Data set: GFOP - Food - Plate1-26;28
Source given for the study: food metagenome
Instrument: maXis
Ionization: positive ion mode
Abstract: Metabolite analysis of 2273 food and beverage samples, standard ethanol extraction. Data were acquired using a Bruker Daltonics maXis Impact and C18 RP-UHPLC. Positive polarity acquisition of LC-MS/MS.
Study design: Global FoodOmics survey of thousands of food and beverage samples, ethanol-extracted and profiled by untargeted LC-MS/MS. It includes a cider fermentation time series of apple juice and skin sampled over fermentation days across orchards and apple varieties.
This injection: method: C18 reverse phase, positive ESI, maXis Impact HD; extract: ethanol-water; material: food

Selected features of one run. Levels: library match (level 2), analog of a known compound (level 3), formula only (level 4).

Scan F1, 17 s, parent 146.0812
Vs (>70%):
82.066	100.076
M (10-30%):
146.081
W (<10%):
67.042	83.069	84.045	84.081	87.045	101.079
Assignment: Ion formula C6H12NO3+; adduct and structure open. Class: Carboxylic acids and derivatives. (p = 1.00).
Peaks:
  82.066 = C5H8N+
  84.081 = C5H10N+
  87.045 = C4H7O2+
  100.076 = C5H10NO+
  146.081 = precursor

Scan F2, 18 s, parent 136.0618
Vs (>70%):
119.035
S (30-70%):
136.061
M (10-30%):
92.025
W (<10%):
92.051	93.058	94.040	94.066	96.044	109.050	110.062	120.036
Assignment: Ion formula C5H6N5+; adduct and structure open. Class: Imidazopyrimidines. (p = 1.00).
Peaks:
  92.025 = C4H2N3+
  94.040 = C4H4N3+
  119.035 = C5H3N4+
  136.061 = precursor

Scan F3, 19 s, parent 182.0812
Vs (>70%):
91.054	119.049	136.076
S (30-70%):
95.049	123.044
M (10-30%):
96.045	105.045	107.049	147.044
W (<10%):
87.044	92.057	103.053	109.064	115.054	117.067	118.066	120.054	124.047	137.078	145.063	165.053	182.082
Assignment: Tyrosine, C9H11NO3, [M+H]+, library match (level 2). SMILES NC(Cc1ccc(O)cc1)C(=O)O. Compound class: Carboxylic acids and derivatives.
Peaks:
  91.054 = C7H7+ benzyl/tropylium
  95.049 = C6H7O+ (piece *c1ccc(O)cc1)
  103.053 = C8H7+
  107.049 = C7H7O+ hydroxybenzyl
  118.066 = C8H8N+
  119.049 = C8H7O+
  123.044 = C7H7O2+
  136.076 = C8H10NO+ tyrosine immonium
  147.044 = C9H7O2+
  182.082 = precursor

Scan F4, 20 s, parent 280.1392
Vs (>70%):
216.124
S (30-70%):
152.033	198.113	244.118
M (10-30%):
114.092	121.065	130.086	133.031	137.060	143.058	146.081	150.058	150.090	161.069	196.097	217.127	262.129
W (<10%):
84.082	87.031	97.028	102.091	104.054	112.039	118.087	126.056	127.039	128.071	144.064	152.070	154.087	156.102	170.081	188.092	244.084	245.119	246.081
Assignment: Ion C11H22NO7+, likely [M+H]+ of C11H21NO7; structure open. Class: Carboxylic acids and derivatives. (p = 0.95).
Ranked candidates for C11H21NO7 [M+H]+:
  CC(C)C(NCC(=O)C(O)C(O)C(O)CO)C(=O)O (0.22)
  N-(1-Deoxy-1-fructosyl)valine, CC(C)C(NCC1(O)OC(CO)C(O)C1O)C(=O)O (0.20)
  N-(1-deoxy-fructopyranos-1-yl)-valine betaine, CC(C)C(NCC1(O)OCC(O)C(O)C1O)C(=O)O (0.19)
  CC(C)C(NC(C=O)C(O)C(O)C(O)CO)C(=O)O (0.08)
  something else (0.31)
Peaks:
  97.028 = C5H5O2+
  102.091 = C5H12NO+
  112.039 = C5H6NO2+
  114.092 = C6H12NO+
  118.087 = C5H12NO2+
  121.065 = C8H9O+
  126.056 = C6H8NO2+
  127.039 = C6H7O3+
  128.071 = C6H10NO2+
  130.086 = C6H12NO2+
  146.081 = C6H12NO3+
  152.070 = C8H10NO2+
  154.087 = C8H12NO2+
  156.102 = C8H14NO2+
  170.081 = C8H12NO3+
  188.092 = C8H14NO4+
  196.097 = C10H14NO3+
  198.113 = C10H16NO3+
  216.124 = C10H18NO4+
  244.118 = C11H18NO5+
  262.129 = C11H20NO6+

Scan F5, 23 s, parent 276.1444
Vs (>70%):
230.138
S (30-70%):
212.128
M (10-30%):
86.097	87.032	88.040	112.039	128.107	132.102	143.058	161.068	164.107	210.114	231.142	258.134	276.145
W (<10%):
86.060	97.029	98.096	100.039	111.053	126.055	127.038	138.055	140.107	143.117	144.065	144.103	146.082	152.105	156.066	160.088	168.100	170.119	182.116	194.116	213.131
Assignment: Ion formula C12H22NO6+; adduct and structure open. (p = 1.00).
Peaks:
  86.060 = C4H8NO+
  86.097 = C5H12N+
  88.040 = C3H6NO2+
  97.029 = C5H5O2+
  98.096 = C6H12N+
  112.039 = C5H6NO2+
  126.055 = C6H8NO2+
  127.038 = C6H7O3+
  128.107 = C7H14NO+
  132.102 = C6H14NO2+
  138.055 = C7H8NO2+
  140.107 = C8H14NO+
  144.065 = C6H10NO3+
  156.066 = C7H10NO3+
  164.107 = C10H14NO+
  212.128 = C11H18NO3+
  230.138 = C11H20NO4+
  258.134 = C12H20NO5+
  276.145 = precursor

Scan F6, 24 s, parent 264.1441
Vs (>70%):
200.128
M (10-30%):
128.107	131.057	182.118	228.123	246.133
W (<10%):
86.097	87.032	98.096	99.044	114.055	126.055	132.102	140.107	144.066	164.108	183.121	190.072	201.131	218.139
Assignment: Level 3: related to the [M+H]+ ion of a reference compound, CC(C)(C)C(N)C(=O)OCC(=O)C(O)C(O)C(O)CO, with -CH2O (-30.0106 Da). That gives C11H21NO6 ([M+H]+). The scaffold is a hypothesis.
Peaks:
  86.097 = C5H12N+
  98.096 = C6H12N+
  126.055 = C6H8NO2+
  128.107 = C7H14NO+
  132.102 = C6H14NO2+
  140.107 = C8H14NO+
  164.108 = C10H14NO+
  182.118 = C10H16NO2+
  200.128 = C10H18NO3+
  218.139 = C10H20NO4+
  228.123 = C11H18NO4+
  246.133 = C11H20NO5+

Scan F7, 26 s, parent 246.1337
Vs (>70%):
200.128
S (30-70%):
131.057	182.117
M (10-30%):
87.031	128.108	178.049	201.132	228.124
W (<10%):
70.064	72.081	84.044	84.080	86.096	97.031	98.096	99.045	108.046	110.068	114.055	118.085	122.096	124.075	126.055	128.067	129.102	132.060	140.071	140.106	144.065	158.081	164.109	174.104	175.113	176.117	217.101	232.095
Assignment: Ion formula C11H20NO5+; adduct and structure open. Class: Carboxylic acids and derivatives. (p = 0.99).
Ranked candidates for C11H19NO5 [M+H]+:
  CC(C)CC(C(=O)O)N1CC(O)CC1C(=O)O (0.11)
  something else (0.89)
Peaks:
  70.064 = C4H8N+
  84.044 = C4H6NO+
  86.096 = C5H12N+
  98.096 = C6H12N+
  114.055 = C5H8NO2+
  118.085 = C5H12NO2+
  124.075 = C7H10NO+
  126.055 = C6H8NO2+
  140.071 = C7H10NO2+
  140.106 = C8H14NO+
  144.065 = C6H10NO3+
  182.117 = C10H16NO2+
  200.128 = C10H18NO3+
  228.124 = C11H18NO4+

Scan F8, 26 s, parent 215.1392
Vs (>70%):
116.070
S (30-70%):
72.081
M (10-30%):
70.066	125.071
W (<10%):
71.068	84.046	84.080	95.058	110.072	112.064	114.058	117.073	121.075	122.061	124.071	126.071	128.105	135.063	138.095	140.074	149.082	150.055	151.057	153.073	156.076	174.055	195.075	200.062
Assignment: Ion C10H19N2O3+, likely [M+H]+ of C10H18N2O3; structure open. Class: Carboxylic acids and derivatives. (p = 0.97).
Peaks:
  72.081 = C4H10N+
  116.070 = C5H10NO2+
  122.061 = C7H8NO+
  125.071 = C6H9N2O+

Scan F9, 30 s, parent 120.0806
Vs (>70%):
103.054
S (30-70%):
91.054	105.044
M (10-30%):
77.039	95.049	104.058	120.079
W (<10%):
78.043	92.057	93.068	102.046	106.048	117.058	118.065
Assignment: Ion formula C8H10N+; adduct and structure open. (p = 1.00).
Peaks:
  77.039 = C6H5+
  91.054 = C7H7+
  103.054 = C8H7+
  120.079 = precursor

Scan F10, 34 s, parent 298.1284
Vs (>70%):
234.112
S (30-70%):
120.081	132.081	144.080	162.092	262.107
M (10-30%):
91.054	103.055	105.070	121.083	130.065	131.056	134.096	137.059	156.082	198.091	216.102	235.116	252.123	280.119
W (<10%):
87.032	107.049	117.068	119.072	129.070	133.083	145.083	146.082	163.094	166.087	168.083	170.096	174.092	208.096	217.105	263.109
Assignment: Ion C14H20NO6+, likely [M+H]+ of C14H19NO6; structure open. Class: Carboxylic acids and derivatives. (p = 0.98).
Ranked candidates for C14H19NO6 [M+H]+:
  O=C(O)C(Cc1ccccc1)NCC1(O)OCC(O)C1O (0.28)
  O=CC(NC(Cc1ccccc1)C(=O)O)C(O)C(O)CO (in silico) (0.05)
  O=C(O)C(Cc1ccccc1)N=CC(O)C(O)C(O)CO (in silico) (0.03)
  something else (0.64)
Peaks:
  91.054 = C7H7+
  103.055 = C8H7+
  105.070 = C8H9+
  107.049 = C7H7O+
  120.081 = C8H10N+
  130.065 = C9H8N+
  132.081 = C9H10N+
  134.096 = C9H12N+
  144.080 = C10H10N+
  156.082 = C11H10N+
  162.092 = C10H12NO+
  166.087 = C9H12NO2+
  170.096 = C12H12N+
  174.092 = C11H12NO+
  198.091 = C13H12NO+
  216.102 = C13H14NO2+
  234.112 = C13H16NO3+
  252.123 = C13H18NO4+
  262.107 = C14H16NO4+

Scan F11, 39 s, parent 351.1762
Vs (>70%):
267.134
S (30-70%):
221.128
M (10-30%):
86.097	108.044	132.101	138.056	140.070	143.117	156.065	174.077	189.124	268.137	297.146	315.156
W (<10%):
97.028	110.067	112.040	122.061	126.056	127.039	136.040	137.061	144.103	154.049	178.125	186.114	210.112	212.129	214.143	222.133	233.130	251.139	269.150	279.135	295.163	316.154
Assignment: Ion C14H27N2O8+, likely [M+H]+ of C14H26N2O8; structure open. Class: Carboxylic acids and derivatives. (p = 0.95).
Peaks:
  86.097 = C5H12N+
  108.044 = C6H6NO+
  112.040 = C5H6NO2+
  126.056 = C6H8NO2+
  132.101 = C6H14NO2+
  136.040 = C7H6NO2+
  138.056 = C7H8NO2+
  140.070 = C7H10NO2+
  143.117 = C7H15N2O+
  156.065 = C7H10NO3+
  189.124 = C8H17N2O3+
  210.112 = C11H16NO3+
  221.128 = C12H17N2O2+
  251.139 = C13H19N2O3+
  267.134 = C13H19N2O4+
  269.150 = C13H21N2O4+
  297.146 = C14H21N2O5+
  315.156 = C14H23N2O6+

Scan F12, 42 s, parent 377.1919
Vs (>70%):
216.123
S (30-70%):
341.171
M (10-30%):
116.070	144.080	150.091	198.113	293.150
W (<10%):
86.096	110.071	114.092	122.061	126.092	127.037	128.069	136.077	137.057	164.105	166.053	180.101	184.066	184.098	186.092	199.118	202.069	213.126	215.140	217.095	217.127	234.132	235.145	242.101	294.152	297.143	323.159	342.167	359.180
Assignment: Ion C16H29N2O8+, likely [M+H]+ of C16H28N2O8; structure open. (p = 0.97).
Ranked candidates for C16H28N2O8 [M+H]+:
  CC(C)C(NCC(=O)C(O)C(O)C(O)CO)C(=O)N1CCCC1C(=O)O (in silico) (0.14)
  something else (0.86)
Peaks:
  116.070 = C5H10NO2+
  144.080 = C10H10N+
  150.091 = C9H12NO+
  198.113 = C10H16NO3+
  216.123 = C10H18NO4+
  293.150 = C15H21N2O4+
  341.171 = C16H25N2O6+
  359.180 = C16H27N2O7+

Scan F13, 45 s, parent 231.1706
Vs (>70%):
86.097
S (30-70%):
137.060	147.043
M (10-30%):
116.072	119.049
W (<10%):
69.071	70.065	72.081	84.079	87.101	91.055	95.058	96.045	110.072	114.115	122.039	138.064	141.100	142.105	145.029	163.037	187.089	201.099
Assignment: Ion C11H23N2O3+, likely [M+H]+ of C11H22N2O3; structure open. Class: Carboxylic acids and derivatives. (p = 0.93).
Ranked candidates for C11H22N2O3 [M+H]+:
  H-Ile-Val-OH, CCC(C)C(N)C(=O)NC(C(=O)O)C(C)C (0.08)
  Leucylvaline, CC(C)CC(N)C(=O)NC(C(=O)O)C(C)C (0.07)
  something else (0.85)
Peaks:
  70.065 = C4H8N+
  72.081 = C4H10N+
  86.097 = C5H12N+
  91.055 = C7H7+
  96.045 = C5H6NO+
  119.049 = C8H7O+

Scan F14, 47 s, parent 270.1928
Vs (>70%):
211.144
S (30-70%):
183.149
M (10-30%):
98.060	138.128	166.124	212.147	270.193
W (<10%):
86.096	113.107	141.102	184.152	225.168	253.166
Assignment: Ion C12H24N5O2+, likely [M+H]+ of C12H23N5O2; structure open. Class: Carboxylic acids and derivatives. (p = 0.98).
Ranked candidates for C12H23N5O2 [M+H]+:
  cyclo(L-Leu-Arg), CC(C)CC1NC(=O)C(CCCNC(=N)N)NC1=O (0.44)
  CCC(C)C1NC(=O)C(CCCNC(=N)N)NC1=O (in silico) (0.07)
  something else (0.49)
Peaks:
  98.060 = C5H8NO+
  138.128 = C9H16N+
  141.102 = C7H13N2O+
  166.124 = C10H16NO+
  183.149 = C10H19N2O+
  211.144 = C11H19N2O2+
  253.166 = C12H21N4O2+
  270.193 = precursor

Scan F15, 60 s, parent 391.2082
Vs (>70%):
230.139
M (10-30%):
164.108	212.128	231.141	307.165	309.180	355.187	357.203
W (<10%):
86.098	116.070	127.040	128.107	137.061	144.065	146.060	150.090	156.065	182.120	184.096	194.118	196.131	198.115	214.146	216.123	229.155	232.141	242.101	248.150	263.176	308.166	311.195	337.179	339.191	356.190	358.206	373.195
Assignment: Ion C17H31N2O8+, likely [M+H]+ of C17H30N2O8; structure open. Class: Carboxylic acids and derivatives. (p = 0.92).
Ranked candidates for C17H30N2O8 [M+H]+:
  CC(C)CC(NCC(=O)C(O)C(O)C(O)CO)C(=O)N1CCCC1C(=O)O (in silico) (0.17)
  CCC(C)C(NCC(=O)C(O)C(O)C(O)CO)C(=O)N1CCCC1C(=O)O (in silico) (0.03)
  something else (0.80)
Peaks:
  116.070 = C5H10NO2+
  128.107 = C7H14NO+
  164.108 = C10H14NO+
  194.118 = C11H16NO2+
  212.128 = C11H18NO3+
  216.123 = C10H18NO4+
  229.155 = C11H21N2O3+
  230.139 = C11H20NO4+
  248.150 = C11H22NO5+
  307.165 = C16H23N2O4+
  309.180 = C16H25N2O4+
  355.187 = C17H27N2O6+

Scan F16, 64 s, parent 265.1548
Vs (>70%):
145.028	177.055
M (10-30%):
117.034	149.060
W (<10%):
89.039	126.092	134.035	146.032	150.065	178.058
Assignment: Neutral formula C14H20N2O3 ([M+H]+); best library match Feruloylputrescine, SMILES C(=Cc1ccc(O)c(OC)c1)C(=O)NCCCCN. Compound class: Phenylpropanoids and polyketides > Cinnamic acids and derivatives.
Peaks:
  89.039 = C7H5+
  117.034 = C8H5O+
  145.028 = C9H5O2+
  149.060 = C9H9O2+ (piece *C=Cc1ccc(O)c(OC)c1)
  177.055 = C10H9O3+ feruloyl acylium

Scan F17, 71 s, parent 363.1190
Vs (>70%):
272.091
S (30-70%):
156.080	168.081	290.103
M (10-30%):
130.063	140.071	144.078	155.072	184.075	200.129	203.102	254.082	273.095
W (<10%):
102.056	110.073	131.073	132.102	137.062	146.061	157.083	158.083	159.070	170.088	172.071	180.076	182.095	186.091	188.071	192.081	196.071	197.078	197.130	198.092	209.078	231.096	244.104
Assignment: Not annotated.

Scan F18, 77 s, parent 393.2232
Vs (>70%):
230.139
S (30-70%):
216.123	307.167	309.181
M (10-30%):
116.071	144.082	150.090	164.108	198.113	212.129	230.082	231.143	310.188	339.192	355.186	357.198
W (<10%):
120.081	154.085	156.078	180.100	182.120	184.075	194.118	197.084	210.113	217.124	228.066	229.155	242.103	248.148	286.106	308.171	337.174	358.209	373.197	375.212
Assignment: Ion C17H33N2O8+, likely [M+H]+ of C17H32N2O8; structure open. (p = 0.93).
Peaks:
  116.071 = C5H10NO2+
  120.081 = C8H10N+
  144.082 = C10H10N+
  194.118 = C11H16NO2+
  198.113 = C10H16NO3+
  210.113 = C11H16NO3+
  212.129 = C11H18NO3+
  216.123 = C10H18NO4+
  229.155 = C11H21N2O3+
  230.139 = C11H20NO4+
  309.181 = C16H25N2O4+
  310.188 = C16H26N2O4+•
  339.192 = C17H27N2O5+
  375.212 = C17H31N2O7+
